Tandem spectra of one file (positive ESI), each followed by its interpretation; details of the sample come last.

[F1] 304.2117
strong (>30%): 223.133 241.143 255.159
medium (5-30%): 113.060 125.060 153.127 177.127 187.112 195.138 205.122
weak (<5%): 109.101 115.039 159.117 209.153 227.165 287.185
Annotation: Ion formula C15H30NO5+; adduct and structure open. Retention time: 18.7 min.

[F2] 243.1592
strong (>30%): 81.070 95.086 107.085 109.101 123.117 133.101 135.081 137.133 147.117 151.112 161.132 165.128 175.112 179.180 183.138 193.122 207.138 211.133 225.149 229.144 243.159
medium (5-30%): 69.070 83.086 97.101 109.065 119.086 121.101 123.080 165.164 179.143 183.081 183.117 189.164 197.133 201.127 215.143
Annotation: Ion formula C13H23O4+; adduct and structure open. Retention time: 18.6 min.

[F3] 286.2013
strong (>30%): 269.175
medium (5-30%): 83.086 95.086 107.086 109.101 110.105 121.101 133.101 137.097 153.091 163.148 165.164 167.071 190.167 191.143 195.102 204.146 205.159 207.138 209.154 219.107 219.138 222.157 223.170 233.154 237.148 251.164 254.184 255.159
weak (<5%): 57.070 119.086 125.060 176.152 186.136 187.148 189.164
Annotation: Ion formula C15H28NO4+; adduct and structure open. Retention time: 18.6 min.

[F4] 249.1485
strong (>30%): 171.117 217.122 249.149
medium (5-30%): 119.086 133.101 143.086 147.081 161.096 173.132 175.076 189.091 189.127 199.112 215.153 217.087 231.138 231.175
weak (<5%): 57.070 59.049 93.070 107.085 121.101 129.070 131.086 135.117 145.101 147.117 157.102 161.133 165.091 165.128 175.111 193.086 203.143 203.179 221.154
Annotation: Ion formula C15H21O3+; adduct and structure open. Retention time: 18.7 min.

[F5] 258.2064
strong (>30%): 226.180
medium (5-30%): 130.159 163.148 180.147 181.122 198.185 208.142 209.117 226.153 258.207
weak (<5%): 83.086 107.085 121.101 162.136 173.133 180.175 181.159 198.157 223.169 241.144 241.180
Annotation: C14H28NO3+; most likely C14H27NO3 as [M+H]+. No structure assigned. Retention time: 18.7 min.

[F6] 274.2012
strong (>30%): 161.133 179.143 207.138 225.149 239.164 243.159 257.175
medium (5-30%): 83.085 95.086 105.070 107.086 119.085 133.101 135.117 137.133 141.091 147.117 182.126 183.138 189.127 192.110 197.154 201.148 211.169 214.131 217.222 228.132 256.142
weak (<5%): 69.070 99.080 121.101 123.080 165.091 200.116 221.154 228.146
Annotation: Ion formula C14H28NO4+; adduct and structure open. Retention time: 18.6 min.

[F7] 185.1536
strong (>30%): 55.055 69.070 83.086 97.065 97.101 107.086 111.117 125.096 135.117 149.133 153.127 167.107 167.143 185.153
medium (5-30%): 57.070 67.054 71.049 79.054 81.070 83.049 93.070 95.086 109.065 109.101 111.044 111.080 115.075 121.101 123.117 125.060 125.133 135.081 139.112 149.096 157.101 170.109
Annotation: C11H21O2+; most likely C11H20O2 as [M+H]+. No structure assigned. Retention time: 18.7 min.

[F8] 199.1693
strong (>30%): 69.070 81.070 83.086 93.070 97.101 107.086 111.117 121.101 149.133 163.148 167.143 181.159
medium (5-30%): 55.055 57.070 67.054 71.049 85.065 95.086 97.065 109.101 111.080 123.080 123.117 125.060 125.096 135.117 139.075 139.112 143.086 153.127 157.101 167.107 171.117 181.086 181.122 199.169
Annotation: C12H23O2+; most likely C12H22O2 as [M+H]+. No structure assigned. Retention time: 18.6 min.

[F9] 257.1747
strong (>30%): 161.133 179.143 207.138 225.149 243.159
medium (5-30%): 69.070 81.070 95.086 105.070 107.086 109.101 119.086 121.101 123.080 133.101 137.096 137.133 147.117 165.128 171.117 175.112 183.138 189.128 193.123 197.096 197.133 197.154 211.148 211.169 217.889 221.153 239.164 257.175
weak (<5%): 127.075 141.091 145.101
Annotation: Ion formula C14H25O4+; adduct and structure open. May be an in-source fragment of F6. Retention time: 18.6 min.

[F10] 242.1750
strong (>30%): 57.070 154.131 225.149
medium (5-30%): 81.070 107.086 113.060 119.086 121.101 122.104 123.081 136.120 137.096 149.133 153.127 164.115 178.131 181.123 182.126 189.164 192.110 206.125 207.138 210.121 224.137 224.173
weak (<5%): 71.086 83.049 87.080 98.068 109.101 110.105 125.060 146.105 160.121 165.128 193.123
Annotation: C13H24NO3+; most likely C13H20O3 as [M+NH4]+. No structure assigned. Retention time: 18.7 min.

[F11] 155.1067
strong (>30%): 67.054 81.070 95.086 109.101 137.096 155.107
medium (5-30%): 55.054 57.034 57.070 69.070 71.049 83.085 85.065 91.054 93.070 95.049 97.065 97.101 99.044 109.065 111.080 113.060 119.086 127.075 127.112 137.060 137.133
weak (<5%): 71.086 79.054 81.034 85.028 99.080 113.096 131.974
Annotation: C9H15O2+; most likely C9H14O2 as [M+H]+. No structure assigned. Retention time: 18.6 min.
Chance of each structure for C9H14O2 [M+H]+: 0.18 5-pent-1-enyloxolan-2-one, CCCC=CC1CCC(=O)O1 | 0.82 other

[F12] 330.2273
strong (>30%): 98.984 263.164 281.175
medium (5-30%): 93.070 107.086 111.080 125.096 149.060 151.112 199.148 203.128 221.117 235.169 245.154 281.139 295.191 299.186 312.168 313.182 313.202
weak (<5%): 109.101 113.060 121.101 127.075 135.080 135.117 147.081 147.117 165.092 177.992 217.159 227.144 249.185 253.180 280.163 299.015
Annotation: C17H32NO5+; most likely C17H28O5 as [M+NH4]+. No structure assigned. Retention time: 18.6 min.

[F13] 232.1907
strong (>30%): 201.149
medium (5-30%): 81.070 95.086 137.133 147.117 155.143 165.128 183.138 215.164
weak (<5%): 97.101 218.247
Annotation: Ion formula C12H26NO3+; adduct and structure open. Class: Fatty Acyls. Retention time: 18.6 min.

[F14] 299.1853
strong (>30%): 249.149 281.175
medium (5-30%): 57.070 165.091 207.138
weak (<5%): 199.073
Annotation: C16H27O5+; most likely C16H26O5 as [M+H]+. No structure assigned. Retention time: 18.8 min.

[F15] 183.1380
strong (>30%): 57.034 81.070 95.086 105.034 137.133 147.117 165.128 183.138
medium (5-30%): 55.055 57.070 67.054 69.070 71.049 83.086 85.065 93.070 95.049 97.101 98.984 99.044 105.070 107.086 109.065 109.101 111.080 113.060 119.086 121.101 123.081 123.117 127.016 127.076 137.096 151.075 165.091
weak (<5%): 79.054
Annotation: Ion formula C11H19O2+; adduct and structure open. Retention time: 18.7 min.

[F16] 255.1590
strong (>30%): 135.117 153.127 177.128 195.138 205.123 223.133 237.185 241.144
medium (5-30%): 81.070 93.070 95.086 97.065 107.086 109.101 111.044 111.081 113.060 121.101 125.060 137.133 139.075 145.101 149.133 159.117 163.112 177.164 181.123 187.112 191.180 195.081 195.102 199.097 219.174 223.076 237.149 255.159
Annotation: Ion formula C14H23O4+; adduct and structure open. Retention time: 18.6 min.

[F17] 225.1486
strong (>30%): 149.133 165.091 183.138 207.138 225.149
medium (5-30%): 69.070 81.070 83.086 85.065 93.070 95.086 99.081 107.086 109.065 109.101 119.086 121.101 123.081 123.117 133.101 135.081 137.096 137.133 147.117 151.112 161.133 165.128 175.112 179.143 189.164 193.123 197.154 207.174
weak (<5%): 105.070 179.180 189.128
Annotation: Ion formula C13H21O3+; adduct and structure open. Retention time: 18.5 min.

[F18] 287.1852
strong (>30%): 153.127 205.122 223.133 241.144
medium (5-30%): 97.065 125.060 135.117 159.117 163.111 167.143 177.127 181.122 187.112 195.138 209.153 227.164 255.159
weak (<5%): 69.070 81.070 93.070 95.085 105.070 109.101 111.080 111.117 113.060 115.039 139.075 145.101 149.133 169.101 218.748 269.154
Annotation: C15H27O5+; most likely C15H26O5 as [M+H]+. No structure assigned. Retention time: 18.7 min.

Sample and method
Source given for the study: environmental samples
Extract: PPL solid-phase extraction
Method: laboratory 24
Material: algae extract 5% in marine DOM
Project: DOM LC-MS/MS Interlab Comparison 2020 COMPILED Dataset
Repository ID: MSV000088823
